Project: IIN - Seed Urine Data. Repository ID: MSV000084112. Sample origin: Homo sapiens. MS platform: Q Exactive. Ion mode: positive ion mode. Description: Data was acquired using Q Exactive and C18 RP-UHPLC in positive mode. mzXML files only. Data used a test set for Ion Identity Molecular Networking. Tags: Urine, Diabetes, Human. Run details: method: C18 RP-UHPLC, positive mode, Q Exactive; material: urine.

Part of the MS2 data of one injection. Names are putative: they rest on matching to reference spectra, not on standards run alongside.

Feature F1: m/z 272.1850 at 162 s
85.0284(999) "C4H5O2+ (C10H21NO2 lost)"
272.1852(629) "C14H26NO4+ (precursor)"
213.1120(245) "C11H17O4+ (C3H9N lost)"
83.0856(97) "C6H11+ (C8H15NO4 lost)"
60.0812(89) "C3H10N+"
111.0803(54) "C7H11O+ (C7H15NO3 lost)"
What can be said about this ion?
Fragments are those of a acylcarnitine. Mass fits CAR 7:1, C14H25NO4, as [M+H]+. Double-bond position and branching are not determined.

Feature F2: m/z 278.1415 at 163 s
261.1151(999) "C12H21O4S+ (NH3 lost)"
137.0960(857) "C9H13O+ (C3H11NO3S lost)"
119.0854(571) "C9H11+ (C3H13NO4S lost)"
165.0909(568) "C10H13O2+ (C2H11NO2S lost)"
201.1117(421) "C10H17O4+ (C2H7NS lost)"
183.1015(392) "C10H15O3+ (C2H9NOS lost)"
155.1066(155) "C9H15O2+ (C3H9NO2S lost)"
215.0736(151) "C10H15O3S+ (C2H9NO lost)"
147.0803(137) "C10H11O+ (C2H13NO3S lost)"
95.0854(133) "C7H11+ (C5H13NO4S lost)"
278.1411(118) "C12H24NO4S+ (precursor)"
109.1011(90) "C8H13+ (C4H11NO4S lost)"
61.0110(82) "C2H5S+"
93.0699(59) "C7H9+ (C5H15NO4S lost)"
101.0232(52) "C4H5O3+ (C8H19NOS lost)"
173.0632(52) "C8H13O2S+ (C4H11NO2 lost)"
262.1184(50)
171.1254(48)
Best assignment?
Ion formula C12H24NO4S+; adduct and structure open.

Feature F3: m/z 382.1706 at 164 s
189.1120(999) "C9H17O4+ (C6H11NO6 lost)"
143.1066(757) "C8H15O2+"
171.1015(479) "C9H15O3+"
97.1011(418) "C7H13+"
125.0960(231) "C8H13O+"
207.0993(96)
114.0661(94)
195.0762(79)
146.0598(55)
190.1153(49)
153.1274(47) "C10H17O+"
135.1168(44) "C10H15+"
206.0813(38)
141.0181(33)
107.0854(32)
144.1101(30)
85.0283(30)
Which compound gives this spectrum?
Likely formula C15H24O10 ([M+NH4]+, ion C15H28NO10+).

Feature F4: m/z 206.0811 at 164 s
160.0756(999) "C10H10NO+ (CH2O2 lost)"
188.0704(954) "C11H10NO2+ (H2O lost)"
118.0650(906) "C8H8N+ (C3H4O3 lost)"
146.0599(686) "C9H8NO+ (C2H4O2 lost)"
130.0650(589) "C9H8N+ indolylmethyl (quinolinium)"
206.0809(486) "C11H12NO3+ (precursor)"
170.0599(384) "C11H8NO+ (2 H2O lost)"
147.0803(236)
132.0806(193) "C9H10N+ (C2H2O3 lost)"
144.0806(157) "C10H10N+ (CH2O3 lost)"
163.0025(152)
161.0960(134)
189.0910(134)
84.9597(93)
95.0854(52)
135.0075(51)
81.0699(49)
189.0736(47)
Which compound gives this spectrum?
[M+H]+ of Indolelactic acid (C11H11NO3); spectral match. c1cccc2c(CC(O)C(=O)O)c[nH]c12. (Organoheterocyclic compounds / Indoles and derivatives)

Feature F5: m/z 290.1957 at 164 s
85.0284(999) "C4H5O2+"
290.1954(984) "C14H28NO5+ (precursor)"
60.0812(219) "C3H10N+"
71.0858(193) "C5H11+"
144.1019(66) "C7H14NO2+ (C7H14O3 lost)"
231.1225(60) "C11H19O5+ (C3H9N lost)"
230.1751(59) "C12H24NO3+ (C2H4O2 lost)"
60.0448(57) "C2H6NO+"
120.0654(51) "C4H10NO3+ (C10H18O2 lost)"
161.0443(47) "C6H9O5+ (C8H19N lost)"
74.0602(47) "C3H8NO+"
208.1333(42) "C12H18NO2+ (C2H10O3 lost)"
226.1439(42) "C12H20NO3+ (C2H8O2 lost)"
69.0701(39)
202.1071(38)
81.0699(37)
130.0498(35)
123.1167(30)
What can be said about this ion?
acylcarnitine; CAR 7:0;O; C14H27NO5; [M+H]+. Only the carbons, unsaturation and extra oxygens of the chain are known.

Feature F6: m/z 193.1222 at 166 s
133.1011(999) "C10H13+ (C2H4O2 lost)"
147.1166(408) "C11H15+ (CH2O2 lost)"
175.1115(373) "C12H15O+ (H2O lost)"
105.0698(349) "C8H9+ (C4H8O2 lost)"
193.1216(338) "C12H17O2+ (precursor)"
149.0597(253) "C9H9O2+ (C3H8 lost)"
135.0440(252) "C8H7O2+ (C4H10 lost)"
91.0542(230) "C7H7+ (C5H10O2 lost)"
119.0854(195) "C9H11+ (C3H6O2 lost)"
61.0400(188)
146.0601(156)
131.0854(155) "C10H11+ (C2H6O2 lost)"
123.0438(150) "C7H7O2+ (C5H10 lost)"
133.0649(142) "C9H9O+ (C3H8O lost)"
165.0908(135) "C10H13O2+ (C2H4 lost)"
120.0807(135)
157.1013(127) "C12H13+ (2 H2O lost)"
93.0699(123) "C7H9+ (C5H8O2 lost)"
Annotation?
The ion is best explained as C12H17O2+.

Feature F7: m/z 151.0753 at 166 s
123.0803(999) "C8H11O+ (CO lost)"
98.0236(723)
95.0855(271) "C7H11+ (C2O2 lost)"
89.0183(192)
61.0400(165)
81.0699(148) "C6H9+ (C3H2O2 lost)"
105.0698(147) "C8H9+ (CH2O2 lost)"
151.0751(142) "C9H11O2+ (precursor)"
86.0601(113)
67.0545(94) "C5H7+ (C4H4O2 lost)"
107.0288(82)
135.0075(73)
79.0543(56) "C6H7+ (C3H4O2 lost)"
93.0697(54) "C7H9+ (C2H2O2 lost)"
77.0129(52)
116.9971(52)
95.0490(50) "C6H7O+ (C3H4O lost)"
98.9865(50)
Identity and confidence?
Ion formula C9H11O2+; adduct and structure open.

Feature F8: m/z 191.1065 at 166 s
191.1063(999) "C12H15O2+ (precursor)"
131.0855(830) "C10H11+ (C2H4O2 lost)"
145.1011(774) "C11H13+ (CH2O2 lost)"
173.0960(694) "C12H13O+ (H2O lost)"
107.0491(636) "C7H7O+ (C5H8O lost)"
163.1116(350) "C11H15O+ (CO lost)"
120.0807(244)
146.0599(217)
91.0541(211) "C7H7+ (C5H8O2 lost)"
117.0697(190) "C9H9+ (C3H6O2 lost)"
95.0491(186) "C6H7O+ (C6H8O lost)"
97.0647(184) "C6H9O+ (C6H6O lost)"
147.0802(142) "C10H11O+ (C2H4O lost)"
79.0544(140) "C6H7+ (C6H8O2 lost)"
155.0854(138) "C12H11+ (2 H2O lost)"
131.0490(133) "C9H7O+ (C3H8O lost)"
149.0961(132) "C10H13O+ (C2H2O lost)"
109.0648(125) "C7H9O+ (C5H6O lost)"
Best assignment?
The ion is best explained as C12H15O2+.

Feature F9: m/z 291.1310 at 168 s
291.1312(999) "C13H20N2NaO4+ (precursor)"
169.0585(146) "C5H10N2NaO3+ (C8H10O lost)"
152.0319(144) "C5H7NNaO3+ (C8H13NO lost)"
274.1048(137) "C13H17NNaO4+ (NH3 lost)"
151.0478(133) "C5H8N2NaO2+ (C8H12O2 lost)"
130.0651(98) "C9H8N+ (C4H12NNaO4 lost)"
159.0917(94) "C10H11N2+ (C3H9NaO4 lost)"
122.0270(92)
245.0923(84)
85.0285(74) "C4H5O2+"
227.0820(67)
103.0578(59)
188.0705(58) "C11H10NO2+ (C2H10NNaO2 lost)"
81.0700(47) "C6H9+"
107.0855(44) "C8H11+ (C5H9N2NaO4 lost)"
123.1168(44) "C9H15+ (C4H5N2NaO4 lost)"
102.0914(44) "C5H12NO+ (C8H8NNaO3 lost)"
149.0961(40) "C10H13O+ (C3H7N2NaO3 lost)"
Annotation?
Likely formula C13H20N2O4 ([M+Na]+, ion C13H20N2NaO4+). Likely class: Carboxylic acids and derivatives.

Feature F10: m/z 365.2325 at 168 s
121.1012(999) "C9H13+"
93.0699(715) "C7H9+"
365.2329(666) "C21H33O5+ (precursor)"
167.1067(400) "C10H15O2+ (C11H18O3 lost)"
95.0856(225) "C7H11+"
155.1069(214) "C9H15O2+"
139.1117(205) "C9H15O+"
107.0855(197) "C8H11+"
149.0962(178) "C10H13O+"
122.1045(169)
75.0443(152) "C3H7O2+"
114.0663(141)
85.0285(133) "C4H5O2+"
81.0700(130) "C6H9+"
111.0804(125) "C7H11O+"
135.1168(118) "C10H15+"
311.2006(106) "C21H27O2+ (3 H2O lost)"
119.0855(96) "C9H11+"
What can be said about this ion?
Ion formula C21H33O5+; adduct and structure open.

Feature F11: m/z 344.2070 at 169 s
344.2068(999) "C17H30NO6+ (precursor)"
85.0285(818) "C4H5O2+"
165.0911(562) "C10H13O2+ (C7H17NO4 lost)"
137.0961(508) "C9H13O+"
119.0855(446) "C9H11+"
60.0812(248) "C3H10N+"
183.1016(182) "C10H15O3+ (C7H15NO3 lost)"
123.0804(121) "C8H11O+"
95.0855(117) "C7H11+"
147.0804(114) "C10H11O+ (C7H19NO5 lost)"
93.0699(90) "C7H9+"
109.1012(88) "C8H13+"
201.1120(85) "C10H17O4+ (C7H13NO2 lost)"
144.1019(79) "C7H14NO2+"
285.1327(73) "C14H21O6+ (C3H9N lost)"
121.1011(72) "C9H13+"
267.1223(66) "C14H19O5+ (C3H11NO lost)"
91.0542(51) "C7H7+"
What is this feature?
Level 3: CAR 10:2;O2 | C17H29NO6 | [M+H]+. Only the carbons, unsaturation and extra oxygens of the chain are known.

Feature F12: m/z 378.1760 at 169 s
121.1012(999) "C9H13+"
167.1067(535) "C10H15O2+"
149.0962(331) "C10H13O+"
123.1168(312) "C9H15+"
185.1172(257) "C10H17O3+ (C6H11NO6 lost)"
81.0700(180) "C6H9+"
93.0699(175) "C7H9+"
107.0855(162) "C8H11+"
139.1117(150) "C9H15O+"
95.0855(85) "C7H11+"
131.0855(78) "C10H11+"
125.0597(63) "C7H9O2+"
85.0285(50) "C4H5O2+"
318.1805(49)
79.0544(47) "C6H7+"
114.0661(42)
122.1045(42)
109.0648(32) "C7H9O+"
Annotation?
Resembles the [M+NH4]+ spectrum of [(2S,3R,4S,5S,6R)-3,4,5-trihydroxy-6-(hydroxymethyl)oxan-2-yl] (2E,6E)-8-hydroxy-2,6-dimethylocta-2,6-dienoate (CC(=CCO)CCC=C(C)C(=O)OC1OC(CO)C(O)C(O)C1O, m/z 364.1966); the precursor differs by +O -H2. 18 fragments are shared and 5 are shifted. Ion C16H28NO9+, neutral C16H24O9. The formula is firmer than the structure.

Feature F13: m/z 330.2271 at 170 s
85.0285(999) "C4H5O2+"
330.2271(672) "C17H32NO5+ (precursor)"
109.1012(268) "C8H13+"
60.0812(135) "C3H10N+"
151.1117(104) "C10H15O+ (C7H17NO4 lost)"
133.1011(92) "C10H13+ (C7H19NO5 lost)"
253.1432(86) "C14H21O4+ (C3H11NO lost)"
107.0854(58) "C8H11+"
81.0700(57) "C6H9+"
259.1147(54)
67.0545(51) "C5H7+"
123.1167(46) "C9H15+"
144.1019(36)
Identity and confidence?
Lipid: CAR 10:1;O (C17H31NO5, [M+H]+). Only the carbons, unsaturation and extra oxygens of the chain are known.

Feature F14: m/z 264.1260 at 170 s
122.0270(999) "C3H8NO2S+ (C8H14O2 lost)"
130.0499(817) "C5H8NO3+ (C6H14OS lost)"
83.0856(752) "C6H11+ (C5H11NO4S lost)"
159.0838(580) "C8H15OS+ (C3H7NO3 lost)"
59.0496(499) "C3H7O+"
164.0376(325) "C5H10NO3S+ (C6H12O lost)"
55.0547(299) "C4H7+"
131.0702(236) "C6H11O3+ (C5H11NOS lost)"
84.0444(191) "C4H6NO+ (C7H16O3S lost)"
88.0393(185) "C3H6NO2+ (C8H16O2S lost)"
205.0893(172) "C9H17O3S+ (C2H5NO lost)"
76.0218(140) "C2H6NS+ (C9H16O4 lost)"
118.0321(110) "C4H8NOS+ (C7H14O3 lost)"
146.0270(87) "C5H8NO2S+ (C6H14O2 lost)"
163.0026(81)
101.0961(81) "C6H13O+ (C5H9NO3S lost)"
222.1158(69) "C9H20NO3S+ (C2H2O lost)"
103.0753(54) "C5H11O2+ (C6H11NO2S lost)"
Which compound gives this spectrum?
Likely formula C11H21NO4S ([M+H]+, ion C11H22NO4S+). Likely class: Carboxylic acids and derivatives.

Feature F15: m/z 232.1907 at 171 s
196.1694(999) "C12H22NO+ (2 H2O lost)"
214.1803(876) "C12H24NO2+ (H2O lost)"
93.0698(627) "C7H9+ (C5H17NO3 lost)"
61.0400(568)
95.0855(496) "C7H11+ (C5H15NO3 lost)"
81.0700(486) "C6H9+ (C6H17NO3 lost)"
232.1911(454) "C12H26NO3+ (precursor)"
135.1166(438) "C10H15+ (C2H11NO3 lost)"
120.0807(424)
133.1010(413) "C10H13+ (C2H13NO3 lost)"
107.0856(375) "C8H11+ (C4H15NO3 lost)"
79.0543(289) "C6H7+ (C6H19NO3 lost)"
109.1013(288) "C8H13+ (C4H13NO3 lost)"
153.0912(255)
105.0699(243) "C8H9+ (C4H17NO3 lost)"
67.0546(218) "C5H7+ (C7H19NO3 lost)"
151.1119(209) "C10H15O+ (C2H11NO2 lost)"
69.0704(200) "C5H9+ (C7H17NO3 lost)"
Annotation?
Ion formula C12H26NO3+; adduct and structure open.

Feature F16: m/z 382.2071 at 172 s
153.1274(999) "C10H17O+"
135.1168(760) "C10H15+"
95.0855(441) "C7H11+"
207.0994(293)
109.1012(267) "C8H13+"
93.0699(264) "C7H9+"
107.0855(257) "C8H11+"
141.0181(253) "C6H5O4+"
81.0700(222) "C6H9+"
171.1379(179) "C10H19O2+"
197.0807(177) "C10H13O4+ (C6H19NO5 lost)"
267.1222(146) "C14H19O5+ (C2H13NO4 lost)"
69.0702(128) "C5H9+"
189.1484(103) "C10H21O3+ (C6H11NO6 lost)"
137.1324(81) "C10H17+"
123.1167(72) "C9H15+"
169.1223(59) "C10H17O2+"
154.1307(56)
Which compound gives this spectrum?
Likely formula C16H28O9 ([M+NH4]+, ion C16H32NO9+).

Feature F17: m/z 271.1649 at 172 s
130.0498(999) "C5H8NO3+ (C8H15NO lost)"
147.0763(777) "C5H11N2O3+ (C8H12O lost)"
129.0657(610) "C5H9N2O2+ (C8H14O2 lost)"
85.0284(542) "C4H5O2+ (C9H18N2O2 lost)"
97.1011(399) "C7H13+ (C6H10N2O4 lost)"
116.0705(395) "C5H10NO2+ (C8H13NO2 lost)"
125.0960(256) "C8H13O+ (C5H10N2O3 lost)"
84.0444(199) "C4H6NO+ (C9H17NO3 lost)"
83.0604(171) "C4H7N2+ (C9H16O4 lost)"
213.1119(125) "C11H17O4+ (C2H6N2 lost)"
142.1226(105) "C8H16NO+ (C5H7NO3 lost)"
101.0709(99) "C4H9N2O+ (C9H14O3 lost)"
111.0803(77) "C7H11O+ (C6H12N2O3 lost)"
70.0654(76) "C4H8N+"
86.0964(75) "C5H12N+ (C8H11NO4 lost)"
128.1069(66) "C7H14NO+ (C6H9NO3 lost)"
55.0547(55) "C4H7+"
271.1688(53)
What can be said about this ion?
Ion formula C13H23N2O4+; adduct and structure open. Likely class: Carboxylic acids and derivatives.

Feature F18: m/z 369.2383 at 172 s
100.0756(999) "C5H10NO+"
169.1335(544) "C9H17N2O+"
369.2385(393) "C19H33N2O5+ (precursor)"
Annotation?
Best ion formula, uncertain: C19H33N2O5+.

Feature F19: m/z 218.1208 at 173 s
123.0804(999) "C8H11O+ (C2H9NOS lost)"
81.0700(957) "C6H9+ (C4H11NO2S lost)"
95.0855(854) "C7H11+ (C3H9NO2S lost)"
141.0910(515) "C8H13O2+ (C2H7NS lost)"
201.0943(175) "C10H17O2S+ (NH3 lost)"
99.0804(154) "C6H11O+ (C4H9NOS lost)"
76.0395(69) "C2H6NO2+ (C8H14S lost)"
124.0838(50)
79.0544(46) "C6H7+ (C4H13NO2S lost)"
105.0699(44) "C8H9+ (C2H11NO2S lost)"
67.0546(38)
97.1012(38)
113.0419(38)
96.0887(32)
55.0547(31)
Annotation?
Best ion formula, uncertain: C10H20NO2S+.

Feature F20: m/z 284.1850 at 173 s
85.0285(999) "C4H5O2+ (C11H21NO2 lost)"
284.1852(280) "C15H26NO4+ (precursor)"
95.0855(143) "C7H11+ (C8H15NO4 lost)"
225.1123(113) "C12H17O4+ (C3H9N lost)"
123.0804(83) "C8H11O+ (C7H15NO3 lost)"
60.0812(82) "C3H10N+"
Annotation?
Fragments are those of a acylcarnitine. Mass fits CAR 8:2, C15H25NO4, as [M+H]+.
